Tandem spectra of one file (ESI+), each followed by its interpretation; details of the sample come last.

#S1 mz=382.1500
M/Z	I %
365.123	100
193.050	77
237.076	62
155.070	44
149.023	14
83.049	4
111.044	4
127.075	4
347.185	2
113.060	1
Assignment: C18H24NO8+; most likely C18H20O8 as [M+NH4]+. No structure assigned. Class: Carboxylic acids and derivatives. Retention 543 s.
Peak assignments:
  m/z 365.123 C18H21O8+
  m/z 237.076 C12H13O5+
  m/z 193.050 C10H9O4+
  m/z 155.070 C8H11O3+
  m/z 149.023 C8H5O3+
  m/z 83.049 C5H7O+
Chance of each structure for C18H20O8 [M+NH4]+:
  O=C1CCCCC(=O)OCCOC(=O)c2cccc(c2)C(=O)OCCO1: 15%
  O=C1CCCCC(=O)OCCOC(=O)c2ccccc2C(=O)OCCO1 (in silico): 5%
  O=C1CCCCC(=O)OCCOC(=O)c2ccc(cc2)C(=O)OCCO1 (in silico): 3%
  other: 77%

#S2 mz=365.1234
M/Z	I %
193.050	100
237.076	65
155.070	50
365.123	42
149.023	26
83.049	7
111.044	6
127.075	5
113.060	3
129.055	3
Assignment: Ion formula C18H21O8+; adduct and structure open. Possibly an in-source product of S1. Retention 546 s.
Peak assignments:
  m/z 365.123 C18H21O8+ precursor
  m/z 237.076 C12H13O5+
  m/z 193.050 C10H9O4+
  m/z 155.070 C8H11O3+
  m/z 149.023 C8H5O3+
  m/z 127.075 C7H11O2+
  m/z 111.044 C6H7O2+
  m/z 83.049 C5H7O+

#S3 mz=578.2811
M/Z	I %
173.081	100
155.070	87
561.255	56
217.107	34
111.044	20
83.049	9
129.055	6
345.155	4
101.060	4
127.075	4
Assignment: C26H44NO13+; most likely C26H40O13 as [M+NH4]+. No structure assigned. Class: Carboxylic acids and derivatives. Retention 553 s.
Peak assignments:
  m/z 561.255 C26H41O13+
  m/z 345.155 C16H25O8+
  m/z 217.107 C10H17O5+
  m/z 173.081 C8H13O4+
  m/z 155.070 C8H11O3+
  m/z 129.055 C6H9O3+
  m/z 111.044 C6H7O2+
  m/z 83.049 C5H7O+

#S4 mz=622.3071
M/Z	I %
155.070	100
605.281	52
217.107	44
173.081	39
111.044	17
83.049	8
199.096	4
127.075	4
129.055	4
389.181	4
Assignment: C28H48NO14+; most likely C28H44O14 as [M+NH4]+. No structure assigned. Class: Carboxylic acids and derivatives. Retention 553 s.
Peak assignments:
  m/z 605.281 C28H45O14+
  m/z 217.107 C10H17O5+
  m/z 199.096 C10H15O4+
  m/z 173.081 C8H13O4+
  m/z 155.070 C8H11O3+
  m/z 127.075 C7H11O2+
  m/z 111.044 C6H7O2+
  m/z 83.049 C5H7O+

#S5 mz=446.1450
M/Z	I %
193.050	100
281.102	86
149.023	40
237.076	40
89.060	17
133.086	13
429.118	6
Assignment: Ion formula C22H24NO9+; adduct and structure open. Class: Carboxylic acids and derivatives. Retention 554 s.
Peak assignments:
  m/z 429.118 C22H21O9+
  m/z 281.102 C14H17O6+
  m/z 237.076 C12H13O5+
  m/z 193.050 C10H9O4+
  m/z 149.023 C8H5O3+
  m/z 133.086 C6H13O3+
  m/z 89.060 C4H9O2+

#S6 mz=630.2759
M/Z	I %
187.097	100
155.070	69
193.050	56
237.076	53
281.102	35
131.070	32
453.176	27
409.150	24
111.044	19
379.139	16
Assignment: C29H44NO14+; most likely C29H40O14 as [M+NH4]+. No structure assigned. Retention 560 s.
Peak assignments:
  m/z 453.176 C22H29O10+
  m/z 409.150 C20H25O9+
  m/z 379.139 C19H23O8+
  m/z 281.102 C14H17O6+
  m/z 237.076 C12H13O5+
  m/z 193.050 C10H9O4+
  m/z 187.097 C9H15O4+
  m/z 155.070 C8H11O3+
  m/z 131.070 C6H11O3+
  m/z 111.044 C6H7O2+

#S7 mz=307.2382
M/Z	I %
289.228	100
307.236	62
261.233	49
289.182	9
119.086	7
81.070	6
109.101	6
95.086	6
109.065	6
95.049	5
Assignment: No confident match or formula. Retention 561 s.

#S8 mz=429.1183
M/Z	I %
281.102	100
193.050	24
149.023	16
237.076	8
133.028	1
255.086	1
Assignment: Tentative composition C22H21O9+. Retention 566 s.
Peak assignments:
  m/z 281.102 C14H17O6+
  m/z 237.076 C12H13O5+
  m/z 193.050 C10H9O4+
  m/z 149.023 C8H5O3+

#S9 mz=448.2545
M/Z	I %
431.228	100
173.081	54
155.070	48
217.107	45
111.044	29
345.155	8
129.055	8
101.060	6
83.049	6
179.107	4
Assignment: C21H38NO9+; most likely C21H34O9 as [M+NH4]+. No structure assigned. Retention 571 s.
Peak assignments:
  m/z 431.228 C21H35O9+
  m/z 345.155 C16H25O8+
  m/z 217.107 C10H17O5+
  m/z 179.107 C11H15O2+
  m/z 173.081 C8H13O4+
  m/z 155.070 C8H11O3+
  m/z 129.055 C6H9O3+
  m/z 111.044 C6H7O2+
  m/z 101.060 C5H9O2+
  m/z 83.049 C5H7O+

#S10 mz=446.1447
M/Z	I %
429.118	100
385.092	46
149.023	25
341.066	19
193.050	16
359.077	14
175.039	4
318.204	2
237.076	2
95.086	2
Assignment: C22H24NO9+; most likely C22H20O9 as [M+NH4]+. No structure assigned. Class: Carboxylic acids and derivatives. Retention 588 s.
Peak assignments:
  m/z 429.118 C22H21O9+
  m/z 385.092 C20H17O8+
  m/z 359.077 C18H15O8+
  m/z 341.066 C18H13O7+
  m/z 193.050 C10H9O4+
  m/z 175.039 C10H7O3+
  m/z 149.023 C8H5O3+
Chance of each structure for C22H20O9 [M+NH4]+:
  O=C1OCCOCCOC(=O)c2ccc(cc2)C(=O)OCCOC(=O)c2ccc1cc2: 26%
  O=C1OCCOCCOC(=O)c2cccc(c2)C(=O)OCCOC(=O)c2cccc1c2: 12%
  O=C1OCCOCCOC(=O)c2ccccc2C(=O)OCCOC(=O)c2ccccc21: 9%
  other: 53%

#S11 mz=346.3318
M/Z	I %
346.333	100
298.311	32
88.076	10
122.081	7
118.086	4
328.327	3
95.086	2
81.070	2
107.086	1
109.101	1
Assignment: Ion formula C20H44NO3+; adduct and structure open. Class: Organonitrogen compounds. Retention 598 s.
Peak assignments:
  m/z 346.333 C20H44NO3+ precursor
  m/z 298.311 C19H40NO+
  m/z 122.081 C4H12NO3+
  m/z 118.086 C5H12NO2+
  m/z 107.086 C8H11+
  m/z 95.086 C7H11+
  m/z 88.076 C4H10NO+
  m/z 81.070 C6H9+
Chance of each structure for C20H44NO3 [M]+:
  CCCCCCCCCCCCCCCC[N+](O)(CCO)CCO (in silico): 18%
  other: 82%

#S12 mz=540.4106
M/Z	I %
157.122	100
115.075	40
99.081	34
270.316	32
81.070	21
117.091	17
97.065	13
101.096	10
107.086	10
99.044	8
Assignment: Ion formula C27H58NO9+; adduct and structure open. Class: Organooxygen compounds. Retention 609 s.
Peak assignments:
  m/z 270.316 C18H40N+
  m/z 157.122 C9H17O2+
  m/z 117.091 C6H13O2+
  m/z 115.075 C6H11O2+
  m/z 107.086 C8H11+
  m/z 101.096 C6H13O+
  m/z 99.081 C6H11O+
  m/z 99.044 C5H7O2+
  m/z 97.065 C6H9O+
  m/z 81.070 C6H9+

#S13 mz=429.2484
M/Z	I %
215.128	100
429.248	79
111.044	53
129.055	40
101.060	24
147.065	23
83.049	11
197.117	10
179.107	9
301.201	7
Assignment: Ion formula C22H37O8+; adduct and structure open. Retention 621 s.
Peak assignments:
  m/z 429.248 C22H37O8+ precursor
  m/z 301.201 C16H29O5+
  m/z 215.128 C11H19O4+
  m/z 197.117 C11H17O3+
  m/z 179.107 C11H15O2+
  m/z 147.065 C6H11O4+
  m/z 129.055 C6H9O3+
  m/z 111.044 C6H7O2+
  m/z 101.060 C5H9O2+
  m/z 83.049 C5H7O+

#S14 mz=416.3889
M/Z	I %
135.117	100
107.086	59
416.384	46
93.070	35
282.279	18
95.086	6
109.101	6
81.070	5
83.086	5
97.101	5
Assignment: Ion formula C28H50NO+; adduct and structure open. Retention 636 s.
Peak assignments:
  m/z 282.279 C18H36NO+
  m/z 135.117 C10H15+
  m/z 109.101 C8H13+
  m/z 107.086 C8H11+
  m/z 97.101 C7H13+
  m/z 95.086 C7H11+
  m/z 93.070 C7H9+
  m/z 83.086 C6H11+
  m/z 81.070 C6H9+

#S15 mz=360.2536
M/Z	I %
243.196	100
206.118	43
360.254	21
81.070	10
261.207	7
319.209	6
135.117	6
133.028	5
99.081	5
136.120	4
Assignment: Ion formula C22H34NO3+; adduct and structure open. Retention 642 s.
Peak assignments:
  m/z 360.254 C22H34NO3+ precursor
  m/z 243.196 C14H27O3+
  m/z 206.118 C12H16NO2+
  m/z 135.117 C10H15+
  m/z 133.028 C8H5O2+
  m/z 99.081 C6H11O+
  m/z 81.070 C6H9+

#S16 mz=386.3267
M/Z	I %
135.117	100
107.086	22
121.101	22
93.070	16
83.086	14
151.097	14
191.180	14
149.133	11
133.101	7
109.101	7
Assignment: Tentative composition C22H44NO4+. Retention 643 s.
Peak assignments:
  m/z 191.180 C14H23+
  m/z 151.097 C6H15O4+
  m/z 149.133 C11H17+
  m/z 135.117 C10H15+
  m/z 133.101 C10H13+
  m/z 121.101 C9H13+
  m/z 109.101 C8H13+
  m/z 107.086 C8H11+
  m/z 93.070 C7H9+
  m/z 83.086 C6H11+

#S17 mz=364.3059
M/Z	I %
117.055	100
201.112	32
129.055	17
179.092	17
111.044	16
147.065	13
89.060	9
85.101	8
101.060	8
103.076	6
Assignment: C19H42NO5+; most likely C19H38O5 as [M+NH4]+. No structure assigned. Retention 677 s.
Peak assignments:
  m/z 179.092 C7H15O5+
  m/z 147.065 C6H11O4+
  m/z 129.055 C6H9O3+
  m/z 117.055 C5H9O3+
  m/z 111.044 C6H7O2+
  m/z 103.076 C5H11O2+
  m/z 101.060 C5H9O2+
  m/z 85.101 C6H13+
Chance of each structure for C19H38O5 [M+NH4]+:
  methyl 2-[2-(2-dodecoxyethoxy)ethoxy]acetate, CCCCCCCCCCCCOCCOCCOCC(=O)OC: 29%
  dodecyl 2-[2-(2-methoxyethoxy)ethoxy]acetate, CCCCCCCCCCCCOC(=O)COCCOCCOC: 9%
  other: 62%

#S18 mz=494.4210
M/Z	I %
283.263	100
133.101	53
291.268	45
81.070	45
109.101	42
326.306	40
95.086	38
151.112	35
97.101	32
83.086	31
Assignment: Tentative composition C30H56NO4+. Retention 693 s.
Peak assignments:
  m/z 326.306 C20H40NO2+
  m/z 291.268 C20H35O+
  m/z 283.263 C18H35O2+
  m/z 151.112 C10H15O+
  m/z 133.101 C10H13+
  m/z 109.101 C8H13+
  m/z 97.101 C7H13+
  m/z 95.086 C7H11+
  m/z 83.086 C6H11+
  m/z 81.070 C6H9+

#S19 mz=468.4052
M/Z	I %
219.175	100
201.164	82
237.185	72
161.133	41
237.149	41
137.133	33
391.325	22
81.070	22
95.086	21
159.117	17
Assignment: Tentative composition C28H54NO4+. Retention 696 s.
Peak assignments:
  m/z 237.185 C15H25O2+
  m/z 237.149 C14H21O3+
  m/z 219.175 C15H23O+
  m/z 201.164 C15H21+
  m/z 161.133 C12H17+
  m/z 159.117 C12H15+
  m/z 137.133 C10H17+
  m/z 95.086 C7H11+
  m/z 81.070 C6H9+

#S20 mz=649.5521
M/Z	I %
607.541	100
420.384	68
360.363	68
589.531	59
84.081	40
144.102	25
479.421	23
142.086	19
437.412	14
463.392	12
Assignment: Tentative composition C39H73N2O5+. Retention 718 s.
Peak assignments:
  m/z 607.541 C37H71N2O4+
  m/z 589.531 C37H69N2O3+
  m/z 479.421 C29H55N2O3+
  m/z 437.412 C27H53N2O2+
  m/z 420.384 C27H50NO2+
  m/z 360.363 C25H46N+
  m/z 144.102 C7H14NO2+
  m/z 142.086 C7H12NO2+
  m/z 84.081 C5H10N+

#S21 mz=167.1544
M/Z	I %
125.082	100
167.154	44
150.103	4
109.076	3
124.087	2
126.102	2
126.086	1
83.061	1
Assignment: Unassigned. Retention 719 s.

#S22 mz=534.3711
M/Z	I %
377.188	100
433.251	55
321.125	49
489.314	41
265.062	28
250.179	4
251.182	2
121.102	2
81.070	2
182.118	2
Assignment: Best formula C31H52NO4P as [M+H]+; not identified further. Retention 725 s.
Peak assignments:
  m/z 489.314 C29H46O4P+
  m/z 433.251 C25H38O4P+
  m/z 377.188 C21H30O4P+
  m/z 321.125 C17H22O4P+
  m/z 265.062 C13H14O4P+

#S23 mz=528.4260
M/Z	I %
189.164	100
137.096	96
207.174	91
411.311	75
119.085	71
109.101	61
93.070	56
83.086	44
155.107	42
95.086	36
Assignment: Ion formula C30H58NO6+; adduct and structure open. Retention 738 s.
Peak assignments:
  m/z 411.311 C24H43O5+
  m/z 207.174 C14H23O+
  m/z 189.164 C14H21+
  m/z 155.107 C9H15O2+
  m/z 137.096 C9H13O+
  m/z 119.085 C9H11+
  m/z 109.101 C8H13+
  m/z 95.086 C7H11+
  m/z 93.070 C7H9+
  m/z 83.086 C6H11+

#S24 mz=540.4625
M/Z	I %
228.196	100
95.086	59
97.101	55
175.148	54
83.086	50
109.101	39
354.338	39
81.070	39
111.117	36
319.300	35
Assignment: Tentative composition C32H62NO5+. Retention 753 s.
Peak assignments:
  m/z 354.338 C22H44NO2+
  m/z 319.300 C22H39O+
  m/z 228.196 C13H26NO2+
  m/z 175.148 C13H19+
  m/z 111.117 C8H15+
  m/z 109.101 C8H13+
  m/z 97.101 C7H13+
  m/z 95.086 C7H11+
  m/z 83.086 C6H11+
  m/z 81.070 C6H9+

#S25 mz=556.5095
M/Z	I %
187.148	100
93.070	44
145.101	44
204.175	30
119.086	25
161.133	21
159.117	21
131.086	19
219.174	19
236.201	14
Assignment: Precursor ion composition C37H66NO2+; no structure assigned. Retention 778 s.
Peak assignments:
  m/z 236.201 C15H26NO+
  m/z 219.174 C15H23O+
  m/z 204.175 C14H22N+
  m/z 187.148 C14H19+
  m/z 161.133 C12H17+
  m/z 159.117 C12H15+
  m/z 145.101 C11H13+
  m/z 131.086 C10H11+
  m/z 119.086 C9H11+
  m/z 93.070 C7H9+

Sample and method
Source given for the study: environmental samples
Instrument: Q Exactive
Study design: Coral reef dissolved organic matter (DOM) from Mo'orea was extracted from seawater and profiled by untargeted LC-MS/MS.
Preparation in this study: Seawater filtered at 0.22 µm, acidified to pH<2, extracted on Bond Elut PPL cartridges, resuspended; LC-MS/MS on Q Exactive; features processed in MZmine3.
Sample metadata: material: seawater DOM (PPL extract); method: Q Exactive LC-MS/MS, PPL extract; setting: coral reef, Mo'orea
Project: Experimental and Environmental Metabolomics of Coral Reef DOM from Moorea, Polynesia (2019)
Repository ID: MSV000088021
